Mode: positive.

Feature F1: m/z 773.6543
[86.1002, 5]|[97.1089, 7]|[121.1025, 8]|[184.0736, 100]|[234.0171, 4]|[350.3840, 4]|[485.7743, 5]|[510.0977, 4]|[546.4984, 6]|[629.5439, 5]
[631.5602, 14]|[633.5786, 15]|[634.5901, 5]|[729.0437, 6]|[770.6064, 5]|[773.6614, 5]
Fragments are those of a sphingomyelin. Mass fits SM 39:1;O2, C44H89N2O6P, as [M+H]+. RT = 515 s.
Fragment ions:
773.6614 = precursor
634.5901 = C37H81NO4P+
546.4984 = C32H69NO3P+
184.0736 = C5H15NO4P+

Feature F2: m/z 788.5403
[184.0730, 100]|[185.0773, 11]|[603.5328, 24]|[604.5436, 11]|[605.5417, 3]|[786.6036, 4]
Ion C42H79NO10P+, likely [M+H]+ of C42H78NO10P; structure open. Class: Glycerophospholipids. RT = 450 s.
Fragment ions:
604.5436 = C35H75NO4P+
603.5328 = C39H71O4+
184.0730 = C5H15NO4P+

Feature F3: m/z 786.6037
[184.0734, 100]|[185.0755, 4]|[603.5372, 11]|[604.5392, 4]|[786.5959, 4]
Fragments are those of a phosphatidylcholine. Mass fits PC 36:2, C44H84NO8P, as [M+H]+. RT = 576 s.
Fragment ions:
786.5959 = precursor
184.0734 = C5H15NO4P+

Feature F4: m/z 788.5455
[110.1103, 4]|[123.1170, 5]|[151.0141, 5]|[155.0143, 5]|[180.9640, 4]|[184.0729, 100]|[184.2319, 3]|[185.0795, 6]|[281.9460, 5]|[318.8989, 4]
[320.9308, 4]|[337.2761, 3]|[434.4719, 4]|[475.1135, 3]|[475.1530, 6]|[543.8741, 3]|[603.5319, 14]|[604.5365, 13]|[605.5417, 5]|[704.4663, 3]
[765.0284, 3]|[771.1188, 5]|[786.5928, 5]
Ion C42H79NO10P+, likely [M+H]+ of C42H78NO10P; structure open. Class: Glycerophospholipids. RT = 426 s.
Fragment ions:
603.5319 = C39H71O4+
434.4719 = C30H60N+
184.0729 = C5H15NO4P+
123.1170 = C9H15+

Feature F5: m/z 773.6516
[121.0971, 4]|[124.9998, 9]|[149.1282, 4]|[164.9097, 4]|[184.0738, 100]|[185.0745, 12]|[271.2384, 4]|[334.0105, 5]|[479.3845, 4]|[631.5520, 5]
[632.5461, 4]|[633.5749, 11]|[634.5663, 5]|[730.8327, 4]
[M+H]+ of SM 39:1;O2, C44H89N2O6P (rule-based lipid annotation). RT = 557 s.
Fragment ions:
631.5520 = C36H76N2O4P+
479.3845 = C26H56O5P+
271.2384 = C15H31N2O2+
184.0738 = C5H15NO4P+
124.9998 = C2H6O4P+
121.0971 = C4H13N2O2+

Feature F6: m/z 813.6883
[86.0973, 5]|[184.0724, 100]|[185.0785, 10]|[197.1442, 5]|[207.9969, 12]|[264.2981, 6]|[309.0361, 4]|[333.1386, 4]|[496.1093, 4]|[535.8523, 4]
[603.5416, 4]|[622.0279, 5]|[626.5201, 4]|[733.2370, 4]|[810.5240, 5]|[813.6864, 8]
sphingomyelin; SM 42:2;O2; C47H93N2O6P; [M+H]+. RT = 445 s.
Fragment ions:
813.6864 = precursor
184.0724 = C5H15NO4P+
86.0973 = C5H12N+

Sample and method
Acquired on: maXis
Method: positive ESI, C18 RP-UPLC, maXis Impact, methanol blank
Run type: blank
